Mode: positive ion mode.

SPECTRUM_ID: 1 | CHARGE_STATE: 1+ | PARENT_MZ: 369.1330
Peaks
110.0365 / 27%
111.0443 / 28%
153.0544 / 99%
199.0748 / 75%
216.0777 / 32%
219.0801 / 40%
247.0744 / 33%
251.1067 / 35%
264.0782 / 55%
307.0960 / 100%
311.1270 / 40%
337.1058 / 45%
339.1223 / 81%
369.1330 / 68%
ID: C21H21O6+; most likely C21H20O6 as [M+H]+. No structure assigned. Collision energy 27.5.
Peaks: 110.0365: C6H6O2+• | 111.0443: C6H7O2+ | 153.0544: C8H9O3+ | 199.0748: C13H11O2+ | 216.0777: C13H12O3+• | 219.0801: C16H11O+ | 251.1067: C17H15O2+ | 264.0782: C17H12O3+• | 307.0960: C19H15O4+ | 311.1270: C19H19O4+ | 339.1223: C20H19O5+ | 369.1330: C21H21O6+ precursor

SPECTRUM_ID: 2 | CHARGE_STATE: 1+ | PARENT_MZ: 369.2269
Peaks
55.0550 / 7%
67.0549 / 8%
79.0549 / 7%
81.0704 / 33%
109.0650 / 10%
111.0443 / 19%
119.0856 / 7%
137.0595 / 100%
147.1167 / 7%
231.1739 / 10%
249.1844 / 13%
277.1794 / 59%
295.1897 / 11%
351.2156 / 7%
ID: The ion is C20H33O6+. Collision energy 27.5.
Peaks: 55.0550: C4H7+ | 67.0549: C5H7+ | 79.0549: C6H7+ | 81.0704: C6H9+ | 109.0650: C7H9O+ | 111.0443: C6H7O2+ | 119.0856: C9H11+ | 137.0595: C8H9O2+ | 147.1167: C11H15+ | 231.1739: C16H23O+ | 249.1844: C16H25O2+ | 277.1794: C17H25O3+ | 295.1897: C17H27O4+ | 351.2156: C20H31O5+

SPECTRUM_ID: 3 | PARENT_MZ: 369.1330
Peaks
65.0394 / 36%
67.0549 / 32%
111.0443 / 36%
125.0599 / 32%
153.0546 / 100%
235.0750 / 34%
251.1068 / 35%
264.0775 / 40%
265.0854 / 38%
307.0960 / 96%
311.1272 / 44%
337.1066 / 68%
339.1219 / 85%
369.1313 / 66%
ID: Unknown. Collision energy 27.5.

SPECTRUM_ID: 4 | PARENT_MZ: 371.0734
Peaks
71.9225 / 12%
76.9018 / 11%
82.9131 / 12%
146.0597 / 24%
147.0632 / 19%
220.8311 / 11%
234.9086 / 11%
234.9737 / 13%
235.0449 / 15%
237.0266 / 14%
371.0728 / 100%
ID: Unknown. Collision energy 27.5.

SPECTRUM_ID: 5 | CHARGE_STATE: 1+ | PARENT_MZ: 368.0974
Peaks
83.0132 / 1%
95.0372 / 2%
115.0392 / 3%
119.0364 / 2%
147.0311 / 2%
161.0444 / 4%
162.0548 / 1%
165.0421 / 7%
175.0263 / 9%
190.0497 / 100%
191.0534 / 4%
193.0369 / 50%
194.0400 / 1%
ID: Precursor ion composition C16H18NO9+; no structure assigned. Collision energy 27.5.
Peaks: 161.0444: C6H9O5+ | 190.0497: C10H8NO3+ | 193.0369: C9H7NO4+•

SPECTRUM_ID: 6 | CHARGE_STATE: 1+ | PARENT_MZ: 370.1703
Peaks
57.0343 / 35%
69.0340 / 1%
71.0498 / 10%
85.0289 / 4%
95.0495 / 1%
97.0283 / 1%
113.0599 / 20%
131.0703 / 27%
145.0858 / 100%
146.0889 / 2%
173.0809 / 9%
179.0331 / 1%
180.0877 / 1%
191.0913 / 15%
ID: C14H28NO10+; most likely C14H24O10 as [M+NH4]+. No structure assigned. Class: Fatty Acyls. Collision energy 27.5.
Peaks: 57.0343: C3H5O+ | 71.0498: C4H7O+ | 113.0599: C6H9O2+ | 131.0703: C6H11O3+ | 145.0858: C7H13O3+ | 173.0809: C8H13O4+ | 191.0913: C8H15O5+

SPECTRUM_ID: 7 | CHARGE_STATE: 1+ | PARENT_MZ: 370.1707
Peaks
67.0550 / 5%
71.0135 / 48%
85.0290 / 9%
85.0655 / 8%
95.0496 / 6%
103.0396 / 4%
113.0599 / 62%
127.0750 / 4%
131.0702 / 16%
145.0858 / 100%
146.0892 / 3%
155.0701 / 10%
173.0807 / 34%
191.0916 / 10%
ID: C14H28NO10+; most likely C14H24O10 as [M+NH4]+. No structure assigned. Class: Fatty Acyls. Collision energy 27.5.
Peaks: 67.0550: C5H7+ | 71.0135: C3H3O2+ | 85.0290: C4H5O2+ | 85.0655: C5H9O+ | 95.0496: C6H7O+ | 113.0599: C6H9O2+ | 131.0702: C6H11O3+ | 145.0858: C7H13O3+ | 155.0701: C8H11O3+ | 173.0807: C8H13O4+ | 191.0916: C8H15O5+

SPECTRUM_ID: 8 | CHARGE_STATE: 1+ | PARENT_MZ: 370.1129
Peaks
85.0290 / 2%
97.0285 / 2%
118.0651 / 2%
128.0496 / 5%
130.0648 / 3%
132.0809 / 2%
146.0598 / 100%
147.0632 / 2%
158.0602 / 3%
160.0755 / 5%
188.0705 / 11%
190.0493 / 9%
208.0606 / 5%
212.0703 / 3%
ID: The ion is C16H20NO9+. Collision energy 27.5.
Peaks: 128.0496: C9H6N+ | 146.0598: C9H8NO+ | 160.0755: C10H10NO+ | 188.0705: C11H10NO2+ | 190.0493: C10H8NO3+ | 208.0606: C10H10NO4+

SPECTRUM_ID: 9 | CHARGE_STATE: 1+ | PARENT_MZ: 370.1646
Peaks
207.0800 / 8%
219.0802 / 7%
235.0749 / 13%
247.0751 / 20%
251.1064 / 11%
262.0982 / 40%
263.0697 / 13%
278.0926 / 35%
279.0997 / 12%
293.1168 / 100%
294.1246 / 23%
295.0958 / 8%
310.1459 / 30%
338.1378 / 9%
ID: The ion is C21H24NO5+. Collision energy 27.5.
Peaks: 207.0800: C15H11O+ | 219.0802: C16H11O+ | 235.0749: C16H11O2+ | 251.1064: C17H15O2+ | 262.0982: C18H14O2+• | 293.1168: C19H17O3+ | 294.1246: C19H18O3+• | 295.0958: C18H15O4+ | 338.1378: C20H20NO4+

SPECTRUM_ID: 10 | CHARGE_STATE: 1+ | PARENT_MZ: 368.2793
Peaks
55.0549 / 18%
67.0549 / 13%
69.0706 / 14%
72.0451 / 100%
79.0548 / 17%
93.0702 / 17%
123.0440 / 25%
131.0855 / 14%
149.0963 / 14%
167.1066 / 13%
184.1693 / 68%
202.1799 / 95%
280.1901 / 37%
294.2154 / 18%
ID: The ion is C21H38NO4+. Collision energy 27.5.
Peaks: 55.0549: C4H7+ | 67.0549: C5H7+ | 69.0706: C5H9+ | 72.0451: C3H6NO+ | 79.0548: C6H7+ | 93.0702: C7H9+ | 123.0440: C7H7O2+ | 131.0855: C10H11+ | 149.0963: C10H13O+ | 167.1066: C10H15O2+ | 184.1693: C11H22NO+ | 202.1799: C11H24NO2+ | 280.1901: C16H26NO3+

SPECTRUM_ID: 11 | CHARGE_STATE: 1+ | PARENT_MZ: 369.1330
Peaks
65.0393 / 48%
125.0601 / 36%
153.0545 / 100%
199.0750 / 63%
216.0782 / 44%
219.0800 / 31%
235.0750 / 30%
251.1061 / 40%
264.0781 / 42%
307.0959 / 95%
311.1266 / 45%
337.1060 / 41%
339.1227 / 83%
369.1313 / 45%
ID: C21H21O6+; most likely C21H20O6 as [M+H]+. No structure assigned. Collision energy 27.5.
Peaks: 65.0393: C5H5+ | 125.0601: C7H9O2+ | 153.0545: C8H9O3+ | 199.0750: C13H11O2+ | 216.0782: C13H12O3+• | 219.0800: C16H11O+ | 235.0750: C16H11O2+ | 251.1061: C17H15O2+ | 264.0781: C17H12O3+• | 307.0959: C19H15O4+ | 311.1266: C19H19O4+ | 337.1060: C20H17O5+ | 339.1227: C20H19O5+ | 369.1313: C21H21O6+ precursor

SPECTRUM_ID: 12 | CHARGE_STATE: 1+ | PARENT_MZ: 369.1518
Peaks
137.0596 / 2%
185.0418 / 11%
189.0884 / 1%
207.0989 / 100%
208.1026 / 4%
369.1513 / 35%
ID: C16H26NaO8+; most likely C16H26O8 as [M+Na]+. No structure assigned. Collision energy 27.5.
Peaks: 185.0418: C6H10NaO5+ | 207.0989: C10H16NaO3+ | 369.1513: C16H26NaO8+ precursor

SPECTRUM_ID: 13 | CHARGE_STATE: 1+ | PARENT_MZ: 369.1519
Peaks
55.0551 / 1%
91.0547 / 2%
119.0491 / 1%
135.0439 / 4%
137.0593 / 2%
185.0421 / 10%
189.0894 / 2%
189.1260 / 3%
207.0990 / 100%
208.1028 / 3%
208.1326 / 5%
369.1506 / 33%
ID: C16H26NaO8+; most likely C16H26O8 as [M+Na]+. No structure assigned. Collision energy 27.5.
Peaks: 135.0439: C8H7O2+ | 185.0421: C6H10NaO5+ | 207.0990: C10H16NaO3+ | 369.1506: C16H26NaO8+ precursor

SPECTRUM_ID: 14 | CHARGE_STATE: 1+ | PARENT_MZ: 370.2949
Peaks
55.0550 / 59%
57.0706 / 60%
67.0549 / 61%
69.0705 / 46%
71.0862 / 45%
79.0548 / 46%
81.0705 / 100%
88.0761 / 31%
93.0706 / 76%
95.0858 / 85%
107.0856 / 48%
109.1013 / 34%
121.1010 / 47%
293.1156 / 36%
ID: The ion is C21H40NO4+. Collision energy 27.5.
Peaks: 55.0550: C4H7+ | 57.0706: C4H9+ | 67.0549: C5H7+ | 69.0705: C5H9+ | 71.0862: C5H11+ | 79.0548: C6H7+ | 81.0705: C6H9+ | 93.0706: C7H9+ | 95.0858: C7H11+ | 107.0856: C8H11+ | 109.1013: C8H13+ | 121.1010: C9H13+

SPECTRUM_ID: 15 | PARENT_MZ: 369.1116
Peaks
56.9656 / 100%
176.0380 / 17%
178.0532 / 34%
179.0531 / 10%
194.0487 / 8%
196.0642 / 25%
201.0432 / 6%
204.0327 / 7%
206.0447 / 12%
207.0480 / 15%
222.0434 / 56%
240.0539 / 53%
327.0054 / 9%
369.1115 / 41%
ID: Unassigned. Collision energy 27.5.

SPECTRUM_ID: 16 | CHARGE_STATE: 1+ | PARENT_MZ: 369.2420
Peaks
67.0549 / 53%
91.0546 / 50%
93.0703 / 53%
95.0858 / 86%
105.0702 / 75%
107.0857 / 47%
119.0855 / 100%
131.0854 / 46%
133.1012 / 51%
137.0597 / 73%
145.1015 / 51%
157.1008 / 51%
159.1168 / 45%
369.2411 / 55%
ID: The ion is C24H33O3+. Collision energy 27.5.
Peaks: 67.0549: C5H7+ | 91.0546: C7H7+ | 93.0703: C7H9+ | 95.0858: C7H11+ | 105.0702: C8H9+ | 107.0857: C8H11+ | 119.0855: C9H11+ | 131.0854: C10H11+ | 133.1012: C10H13+ | 137.0597: C8H9O2+ | 145.1015: C11H13+ | 157.1008: C12H13+ | 159.1168: C12H15+ | 369.2411: C24H33O3+ precursor

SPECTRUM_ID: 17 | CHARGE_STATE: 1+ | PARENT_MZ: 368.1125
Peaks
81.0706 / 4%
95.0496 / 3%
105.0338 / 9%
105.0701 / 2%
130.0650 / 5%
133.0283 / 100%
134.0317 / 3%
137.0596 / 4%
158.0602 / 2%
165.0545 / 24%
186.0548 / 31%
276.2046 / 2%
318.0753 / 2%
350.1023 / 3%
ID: C20H18NO6+; most likely C20H17NO6 as [M+H]+. No structure assigned. Collision energy 27.5.
Peaks: 105.0338: C7H5O+ | 130.0650: C9H8N+ | 133.0283: C8H5O2+ | 165.0545: C9H9O3+ | 186.0548: C11H8NO2+

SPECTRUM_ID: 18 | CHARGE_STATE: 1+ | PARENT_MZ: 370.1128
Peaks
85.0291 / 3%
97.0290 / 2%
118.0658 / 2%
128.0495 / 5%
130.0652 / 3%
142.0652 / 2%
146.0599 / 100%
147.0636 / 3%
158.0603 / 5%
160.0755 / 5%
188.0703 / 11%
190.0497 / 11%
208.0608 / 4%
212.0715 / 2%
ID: The ion is C16H20NO9+. Collision energy 27.5.
Peaks: 128.0495: C9H6N+ | 146.0599: C9H8NO+ | 158.0603: C10H8NO+ | 160.0755: C10H10NO+ | 188.0703: C11H10NO2+ | 190.0497: C10H8NO3+

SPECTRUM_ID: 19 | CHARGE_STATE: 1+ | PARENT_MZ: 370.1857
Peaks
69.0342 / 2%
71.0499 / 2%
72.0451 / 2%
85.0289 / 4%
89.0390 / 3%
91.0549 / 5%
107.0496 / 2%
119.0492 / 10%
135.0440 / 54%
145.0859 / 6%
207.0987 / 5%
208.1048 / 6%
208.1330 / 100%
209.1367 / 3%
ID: C18H28NO7+; most likely C18H27NO7 as [M+H]+. No structure assigned. Class: Organooxygen compounds. Collision energy 27.5.
Ranked candidates for C18H27NO7 [M+H]+: CCN(CC)C(=O)c1cccc(COC2OC(CO)C(O)C(O)C2O)c1 (in silico) (0.11) | something else (0.89)
Peaks: 85.0289: C4H5O2+ | 91.0549: C7H7+ | 119.0492: C8H7O+ | 135.0440: C8H7O2+ | 145.0859: C7H13O3+ | 208.1330: C12H18NO2+

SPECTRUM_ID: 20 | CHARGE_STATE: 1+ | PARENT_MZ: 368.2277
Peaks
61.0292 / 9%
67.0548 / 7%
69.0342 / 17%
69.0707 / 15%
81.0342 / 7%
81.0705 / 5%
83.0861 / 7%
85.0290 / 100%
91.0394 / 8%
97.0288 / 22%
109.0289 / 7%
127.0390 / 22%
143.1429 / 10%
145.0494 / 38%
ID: C16H34NO8+; most likely C16H30O8 as [M+NH4]+. No structure assigned. Class: Fatty Acyls. Collision energy 27.5.
Peaks: 61.0292: C2H5O2+ | 67.0548: C5H7+ | 69.0342: C4H5O+ | 69.0707: C5H9+ | 81.0342: C5H5O+ | 81.0705: C6H9+ | 83.0861: C6H11+ | 85.0290: C4H5O2+ | 91.0394: C3H7O3+ | 97.0288: C5H5O2+ | 109.0289: C6H5O2+ | 127.0390: C6H7O3+ | 143.1429: C9H19O+ | 145.0494: C6H9O4+

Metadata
Study organism: Clematis chinensis
Mass spectrometer: Q Exactive
Dataset: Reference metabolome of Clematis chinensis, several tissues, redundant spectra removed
